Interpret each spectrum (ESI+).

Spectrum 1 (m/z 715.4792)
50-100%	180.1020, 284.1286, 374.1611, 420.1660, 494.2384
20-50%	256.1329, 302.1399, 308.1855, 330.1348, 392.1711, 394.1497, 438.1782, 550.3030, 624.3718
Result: No confident match or formula. RT = 10.3 min

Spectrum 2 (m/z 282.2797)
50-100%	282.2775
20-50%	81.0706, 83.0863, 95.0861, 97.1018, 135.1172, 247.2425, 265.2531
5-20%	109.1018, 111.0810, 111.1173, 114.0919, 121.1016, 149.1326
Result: C18H35NO, seen as [M+H]+: FA 18:1 amide. (fatty acid amide). RT = 10.3 min.
Peaks:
  282.2775 precursor
  265.2531 C18H33O+ (NH3 lost)
  247.2425 C18H31+ (H2O + NH3 lost)
  149.1326 C11H17+ (C7H19NO lost)
  135.1172 C10H15+ (C8H21NO lost)
  121.1016 C9H13+ (C9H23NO lost)
  114.0919 C6H12NO+ (C12H24 lost)
  111.1173 C8H15+ (C10H21NO lost)
  111.0810 C7H11O+ (C11H25N lost)
  109.1018 C8H13+ (C10H23NO lost)
  97.1018 C7H13+ (C11H23NO lost)
  95.0861 C7H11+ (C11H25NO lost)
  83.0863 C6H11+ (C12H25NO lost)
  81.0706 C6H9+

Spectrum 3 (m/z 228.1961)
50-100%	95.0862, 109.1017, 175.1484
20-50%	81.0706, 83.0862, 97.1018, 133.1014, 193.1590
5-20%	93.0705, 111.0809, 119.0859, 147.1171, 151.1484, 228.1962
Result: Ion formula C13H26NO2+; adduct and structure open. Likely class: Fatty Acyls. (p = 1.00). RT = 10.5 min.
Peaks:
  228.1962 precursor
  193.1590 C13H21O+ (H2O + NH3 lost)
  175.1484 C13H19+ (2 H2O + NH3 lost)
  151.1484 C11H19+ (C2H7NO2 lost)
  147.1171 C11H15+ (C2H11NO2 lost)
  133.1014 C10H13+ (C3H13NO2 lost)
  119.0859 C9H11+ (C4H15NO2 lost)
  111.0809 C7H11O+ (C6H15NO lost)
  109.1017 C8H13+ (C5H13NO2 lost)
  97.1018 C7H13+ (C6H13NO2 lost)
  95.0862 C7H11+ (C6H15NO2 lost)
  93.0705 C7H9+ (C6H17NO2 lost)
  83.0862 C6H11+ (C7H15NO2 lost)
  81.0706 C6H9+ (C7H17NO2 lost)

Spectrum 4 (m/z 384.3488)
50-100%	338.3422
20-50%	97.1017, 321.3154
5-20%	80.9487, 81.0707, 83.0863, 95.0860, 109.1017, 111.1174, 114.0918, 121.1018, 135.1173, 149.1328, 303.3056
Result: C23H46NO3+; most likely C23H45NO3 as [M+H]+. No structure assigned. (p = 0.97). RT = 10.6 min.
Peaks:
  338.3422 C22H44NO+ (CH2O2 lost)
  321.3154 C22H41O+ (CH5NO2 lost)
  303.3056 C22H39+ (CH7NO3 lost)
  149.1328 C11H17+
  135.1173 C10H15+
  121.1018 C9H13+
  114.0918 C6H12NO+
  111.1174 C8H15+
  109.1017 C8H13+
  97.1017 C7H13+
  95.0860 C7H11+
  83.0863 C6H11+
  81.0707 C6H9+
Structure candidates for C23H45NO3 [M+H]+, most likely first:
  23-amino-23-oxotricosanoic acid, NC(=O)CCCCCCCCCCCCCCCCCCCCCC(=O)O 0.14
  something else 0.86

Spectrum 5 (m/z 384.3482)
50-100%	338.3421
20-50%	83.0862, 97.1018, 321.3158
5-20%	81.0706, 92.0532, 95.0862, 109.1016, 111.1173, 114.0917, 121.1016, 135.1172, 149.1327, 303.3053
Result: C23H46NO3+; most likely C23H45NO3 as [M+H]+. No structure assigned. (p = 0.98). RT = 10.7 min.
Peaks:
  338.3421 C22H44NO+ (CH2O2 lost)
  321.3158 C22H41O+ (CH5NO2 lost)
  303.3053 C22H39+ (CH7NO3 lost)
  149.1327 C11H17+
  135.1172 C10H15+
  121.1016 C9H13+
  114.0917 C6H12NO+
  111.1173 C8H15+
  109.1016 C8H13+
  97.1018 C7H13+
  95.0862 C7H11+
  83.0862 C6H11+
  81.0706 C6H9+
Structure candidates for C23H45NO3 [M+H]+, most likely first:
  23-amino-23-oxotricosanoic acid, NC(=O)CCCCCCCCCCCCCCCCCCCCCC(=O)O 0.14
  something else 0.86

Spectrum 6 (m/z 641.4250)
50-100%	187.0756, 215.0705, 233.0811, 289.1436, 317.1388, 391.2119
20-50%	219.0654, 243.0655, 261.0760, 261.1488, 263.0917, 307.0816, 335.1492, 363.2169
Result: Not annotated. RT = 10.8 min

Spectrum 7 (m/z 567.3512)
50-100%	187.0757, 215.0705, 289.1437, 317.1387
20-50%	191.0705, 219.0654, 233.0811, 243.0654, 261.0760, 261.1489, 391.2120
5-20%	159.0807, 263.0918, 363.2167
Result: No confident match or formula. RT = 10.8 min

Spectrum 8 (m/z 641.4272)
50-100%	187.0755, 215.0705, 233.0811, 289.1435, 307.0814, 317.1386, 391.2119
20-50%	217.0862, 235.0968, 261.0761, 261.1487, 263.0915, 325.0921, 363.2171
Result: Not annotated. RT = 10.8 min

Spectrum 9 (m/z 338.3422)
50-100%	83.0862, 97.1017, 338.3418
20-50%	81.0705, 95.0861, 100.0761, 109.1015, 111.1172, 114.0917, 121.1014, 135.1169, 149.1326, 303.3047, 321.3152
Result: Ion formula C22H44NO+; adduct and structure open. Likely class: Fatty Acyls. Possibly formed in the source. (p = 1.00). RT = 10.9 min.
Peaks:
  338.3418 precursor
  321.3152 C22H41O+ (NH3 lost)
  303.3047 C22H39+ (H2O + NH3 lost)
  149.1326 C11H17+ (C11H27NO lost)
  135.1169 C10H15+
  121.1014 C9H13+
  114.0917 C6H12NO+
  111.1172 C8H15+
  109.1015 C8H13+
  100.0761 C5H10NO+
  97.1017 C7H13+
  95.0861 C7H11+
  83.0862 C6H11+
  81.0705 C6H9+

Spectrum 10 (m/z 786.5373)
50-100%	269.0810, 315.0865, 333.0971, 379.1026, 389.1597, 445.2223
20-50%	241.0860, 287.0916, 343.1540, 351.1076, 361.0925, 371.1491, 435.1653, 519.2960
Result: Unknown. RT = 11.0 min

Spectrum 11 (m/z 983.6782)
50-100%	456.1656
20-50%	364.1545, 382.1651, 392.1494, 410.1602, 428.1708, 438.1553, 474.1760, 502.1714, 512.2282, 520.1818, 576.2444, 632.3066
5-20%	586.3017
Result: Not annotated. RT = 11.0 min

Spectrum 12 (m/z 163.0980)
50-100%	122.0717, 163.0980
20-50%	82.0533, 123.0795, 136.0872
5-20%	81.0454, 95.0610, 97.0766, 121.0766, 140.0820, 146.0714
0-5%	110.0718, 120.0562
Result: Ion formula C8H11N4+; adduct and structure open. (p = 1.00). RT = 11.1 min.
Peaks:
  163.0980 precursor
  146.0714 C8H8N3+ (NH3 lost)
  136.0872 C7H10N3+ (HCN lost)
  123.0795 C6H9N3+•
  122.0717 C6H8N3+ (C2H3N lost)
  121.0766 C7H9N2+ (CH2N2 lost)
  97.0766 C5H9N2+ (C3H2N2 lost)
  95.0610 C5H7N2+ (C3H4N2 lost)
  81.0454 C4H5N2+ (C4H6N2 lost)

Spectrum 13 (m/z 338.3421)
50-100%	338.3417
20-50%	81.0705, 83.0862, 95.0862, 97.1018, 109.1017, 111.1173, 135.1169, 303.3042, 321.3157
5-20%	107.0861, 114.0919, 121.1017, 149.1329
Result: C22H44NO+; most likely C22H43NO as [M+H]+. No structure assigned. Likely class: Fatty Acyls. (p = 0.96). RT = 11.1 min.
Peaks:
  338.3417 precursor
  321.3157 C22H41O+ (NH3 lost)
  149.1329 C11H17+ (C11H27NO lost)
  135.1169 C10H15+
  121.1017 C9H13+
  114.0919 C6H12NO+
  111.1173 C8H15+
  109.1017 C8H13+
  107.0861 C8H11+
  97.1018 C7H13+
  95.0862 C7H11+
  83.0862 C6H11+
  81.0705 C6H9+

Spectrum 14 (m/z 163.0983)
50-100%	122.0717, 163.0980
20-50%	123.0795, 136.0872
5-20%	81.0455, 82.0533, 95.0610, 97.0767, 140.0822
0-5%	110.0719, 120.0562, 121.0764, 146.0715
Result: Ion formula C8H11N4+; adduct and structure open. (p = 1.00). RT = 11.2 min.
Peaks:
  163.0980 precursor
  146.0715 C8H8N3+ (NH3 lost)
  136.0872 C7H10N3+ (HCN lost)
  123.0795 C6H9N3+•
  122.0717 C6H8N3+ (C2H3N lost)
  121.0764 C7H9N2+ (CH2N2 lost)
  97.0767 C5H9N2+ (C3H2N2 lost)
  95.0610 C5H7N2+ (C3H4N2 lost)
  81.0455 C4H5N2+ (C4H6N2 lost)

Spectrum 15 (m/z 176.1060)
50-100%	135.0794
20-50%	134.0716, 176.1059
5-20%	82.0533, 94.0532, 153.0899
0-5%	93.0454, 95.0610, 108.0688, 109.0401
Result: Unknown. RT = 11.2 min

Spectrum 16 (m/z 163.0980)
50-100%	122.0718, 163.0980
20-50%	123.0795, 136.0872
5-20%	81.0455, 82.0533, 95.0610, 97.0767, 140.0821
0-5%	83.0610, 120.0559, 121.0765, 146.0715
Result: Ion formula C8H11N4+; adduct and structure open. (p = 1.00). RT = 11.3 min.
Peaks:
  163.0980 precursor
  146.0715 C8H8N3+ (NH3 lost)
  136.0872 C7H10N3+ (HCN lost)
  123.0795 C6H9N3+•
  122.0718 C6H8N3+ (C2H3N lost)
  121.0765 C7H9N2+ (CH2N2 lost)
  97.0767 C5H9N2+ (C3H2N2 lost)
  95.0610 C5H7N2+ (C3H4N2 lost)
  81.0455 C4H5N2+ (C4H6N2 lost)

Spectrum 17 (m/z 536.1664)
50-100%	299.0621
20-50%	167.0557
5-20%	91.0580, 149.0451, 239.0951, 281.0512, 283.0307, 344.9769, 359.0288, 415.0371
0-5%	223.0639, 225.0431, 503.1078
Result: No annotation. RT = 11.7 min

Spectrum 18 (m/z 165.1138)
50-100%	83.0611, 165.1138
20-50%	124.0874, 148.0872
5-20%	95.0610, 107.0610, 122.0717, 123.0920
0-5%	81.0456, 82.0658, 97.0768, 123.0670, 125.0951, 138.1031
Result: Ion formula C8H13N4+; adduct and structure open. (p = 1.00). RT = 11.9 min.
Peaks:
  165.1138 precursor
  148.0872 C8H10N3+ (NH3 lost)
  138.1031 C7H12N3+ (HCN lost)
  124.0874 C6H10N3+ (C2H3N lost)
  123.0920 C7H11N2+ (CH2N2 lost)
  122.0717 C6H8N3+ (C2H5N lost)
  107.0610 C6H7N2+ (C2H6N2 lost)
  97.0768 C5H9N2+ (C3H4N2 lost)
  95.0610 C5H7N2+ (C3H6N2 lost)
  83.0611 C4H7N2+ (C4H6N2 lost)
  81.0456 C4H5N2+ (C4H8N2 lost)

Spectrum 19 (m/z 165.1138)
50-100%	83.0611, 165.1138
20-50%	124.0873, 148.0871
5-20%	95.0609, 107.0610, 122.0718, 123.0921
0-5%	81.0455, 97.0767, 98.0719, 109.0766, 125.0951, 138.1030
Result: Ion formula C8H13N4+; adduct and structure open. (p = 1.00). RT = 12.0 min.
Peaks:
  165.1138 precursor
  148.0871 C8H10N3+ (NH3 lost)
  138.1030 C7H12N3+ (HCN lost)
  124.0873 C6H10N3+ (C2H3N lost)
  123.0921 C7H11N2+ (CH2N2 lost)
  122.0718 C6H8N3+ (C2H5N lost)
  109.0766 C6H9N2+ (C2H4N2 lost)
  107.0610 C6H7N2+ (C2H6N2 lost)
  98.0719 C4H8N3+ (C4H5N lost)
  97.0767 C5H9N2+ (C3H4N2 lost)
  95.0609 C5H7N2+ (C3H6N2 lost)
  83.0611 C4H7N2+ (C4H6N2 lost)
  81.0455 C4H5N2+ (C4H8N2 lost)

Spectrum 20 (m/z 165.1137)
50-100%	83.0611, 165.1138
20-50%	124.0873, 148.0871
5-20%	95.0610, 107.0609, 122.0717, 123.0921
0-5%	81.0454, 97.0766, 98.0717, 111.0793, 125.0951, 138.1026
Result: Ion formula C8H13N4+; adduct and structure open. (p = 1.00). RT = 12.2 min.
Peaks:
  165.1138 precursor
  148.0871 C8H10N3+ (NH3 lost)
  138.1026 C7H12N3+ (HCN lost)
  124.0873 C6H10N3+ (C2H3N lost)
  123.0921 C7H11N2+ (CH2N2 lost)
  122.0717 C6H8N3+ (C2H5N lost)
  107.0609 C6H7N2+ (C2H6N2 lost)
  98.0717 C4H8N3+ (C4H5N lost)
  97.0766 C5H9N2+ (C3H4N2 lost)
  95.0610 C5H7N2+ (C3H6N2 lost)
  83.0611 C4H7N2+ (C4H6N2 lost)
  81.0454 C4H5N2+ (C4H8N2 lost)

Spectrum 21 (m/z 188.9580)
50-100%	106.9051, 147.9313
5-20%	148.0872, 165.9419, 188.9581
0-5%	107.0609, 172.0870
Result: Not annotated. RT = 12.2 min

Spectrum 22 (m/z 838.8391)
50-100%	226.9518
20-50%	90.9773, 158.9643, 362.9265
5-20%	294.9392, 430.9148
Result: Unknown. RT = 12.6 min

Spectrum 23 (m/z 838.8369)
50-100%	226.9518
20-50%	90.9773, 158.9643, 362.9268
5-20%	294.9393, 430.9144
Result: Unknown. RT = 12.6 min

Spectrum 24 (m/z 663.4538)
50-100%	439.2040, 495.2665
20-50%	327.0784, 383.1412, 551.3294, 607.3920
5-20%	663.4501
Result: [M+H]+, C42H63O4P, CC(C)(C)c1ccc(OP(=O)(Oc2ccc(C(C)(C)C)cc2C(C)(C)C)Oc2ccc(C(C)(C)C)cc2C(C)(C)C)c(C(C)(C)C)c1, Tris(2,4-di-tert-butylphenyl)phosphate [level 2]. Class: Organic acids and derivatives > Organic phosphoric acids and derivatives. RT = 12.8 min.
Peaks:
  663.4501 precursor
  607.3920 C38H56O4P+ (C4H8 lost)
  551.3294 C34H48O4P+ (C8H16 lost)
  495.2665 C30H40O4P+ (C12H24 lost)
  439.2040 C26H32O4P+
  383.1412 C22H24O4P+

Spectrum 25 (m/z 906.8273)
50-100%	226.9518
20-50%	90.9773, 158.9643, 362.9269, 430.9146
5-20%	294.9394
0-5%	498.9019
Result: Unknown. RT = 12.9 min

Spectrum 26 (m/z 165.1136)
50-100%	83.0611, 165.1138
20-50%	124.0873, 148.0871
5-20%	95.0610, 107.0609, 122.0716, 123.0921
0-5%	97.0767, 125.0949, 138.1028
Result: Ion formula C8H13N4+; adduct and structure open. (p = 1.00). RT = 13.1 min.
Peaks:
  165.1138 precursor
  148.0871 C8H10N3+ (NH3 lost)
  124.0873 C6H10N3+ (C2H3N lost)
  123.0921 C7H11N2+ (CH2N2 lost)
  122.0716 C6H8N3+ (C2H5N lost)
  107.0609 C6H7N2+ (C2H6N2 lost)
  97.0767 C5H9N2+ (C3H4N2 lost)
  95.0610 C5H7N2+ (C3H6N2 lost)
  83.0611 C4H7N2+ (C4H6N2 lost)

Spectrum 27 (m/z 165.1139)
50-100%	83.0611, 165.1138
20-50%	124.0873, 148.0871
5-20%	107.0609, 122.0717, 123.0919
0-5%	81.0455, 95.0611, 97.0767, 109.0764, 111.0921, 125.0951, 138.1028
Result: Ion formula C8H13N4+; adduct and structure open. (p = 1.00). RT = 13.2 min.
Peaks:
  165.1138 precursor
  148.0871 C8H10N3+ (NH3 lost)
  138.1028 C7H12N3+ (HCN lost)
  124.0873 C6H10N3+ (C2H3N lost)
  123.0919 C7H11N2+ (CH2N2 lost)
  122.0717 C6H8N3+ (C2H5N lost)
  107.0609 C6H7N2+ (C2H6N2 lost)
  97.0767 C5H9N2+ (C3H4N2 lost)
  95.0611 C5H7N2+ (C3H6N2 lost)
  83.0611 C4H7N2+ (C4H6N2 lost)
  81.0455 C4H5N2+ (C4H8N2 lost)

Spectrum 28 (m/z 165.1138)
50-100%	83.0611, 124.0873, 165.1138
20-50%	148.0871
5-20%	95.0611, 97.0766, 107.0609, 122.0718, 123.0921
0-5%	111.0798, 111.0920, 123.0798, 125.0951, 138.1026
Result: Ion formula C8H13N4+; adduct and structure open. (p = 1.00). RT = 13.6 min.
Peaks:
  165.1138 precursor
  148.0871 C8H10N3+ (NH3 lost)
  138.1026 C7H12N3+ (HCN lost)
  124.0873 C6H10N3+ (C2H3N lost)
  123.0921 C7H11N2+ (CH2N2 lost)
  122.0718 C6H8N3+ (C2H5N lost)
  111.0920 C6H11N2+ (C2H2N2 lost)
  107.0609 C6H7N2+ (C2H6N2 lost)
  97.0766 C5H9N2+ (C3H4N2 lost)
  95.0611 C5H7N2+ (C3H6N2 lost)
  83.0611 C4H7N2+ (C4H6N2 lost)

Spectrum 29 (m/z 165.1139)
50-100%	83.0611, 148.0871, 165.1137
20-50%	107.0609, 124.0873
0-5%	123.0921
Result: Ion formula C8H13N4+; adduct and structure open. (p = 1.00). RT = 13.7 min.
Peaks:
  165.1137 precursor
  148.0871 C8H10N3+ (NH3 lost)
  124.0873 C6H10N3+ (C2H3N lost)
  123.0921 C7H11N2+ (CH2N2 lost)
  107.0609 C6H7N2+ (C2H6N2 lost)
  83.0611 C4H7N2+ (C4H6N2 lost)

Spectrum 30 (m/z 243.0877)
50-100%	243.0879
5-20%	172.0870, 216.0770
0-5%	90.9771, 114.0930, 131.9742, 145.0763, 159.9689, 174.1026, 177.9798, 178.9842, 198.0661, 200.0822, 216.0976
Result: lumichrome, Cc1cc2nc3[nH]c(=O)[nH]c(=O)c3nc2cc1C or a close isomer (C12H10N4O2, [M+H]+). Likely class: Pteridines and derivatives. (p = 0.95). RT = 14.0 min.
Peaks:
  243.0879 precursor
  216.0770 C11H10N3O2+ (HCN lost)
  200.0822 C11H10N3O+ (HNCO lost)
  198.0661 C11H8N3O+ (CH3NO lost)
  172.0870 C10H10N3+ (C2HNO2 lost)
  145.0763 C9H9N2+ (C3H2N2O2 lost)
Structure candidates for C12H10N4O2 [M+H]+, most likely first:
  lumichrome, Cc1cc2nc3[nH]c(=O)[nH]c(=O)c3nc2cc1C 0.47
  something else 0.53

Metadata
Organism or sample type: Mus musculus
Acquired on: Q Exactive
Preparation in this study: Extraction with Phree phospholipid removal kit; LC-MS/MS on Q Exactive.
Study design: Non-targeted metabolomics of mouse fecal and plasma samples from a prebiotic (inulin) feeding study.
This injection: extract: Phree phospholipid removal kit; material: plasma; treatment: inulin prebiotic
Dataset: Plasma and Fecal Samples
Tags: metabolomics, plasma
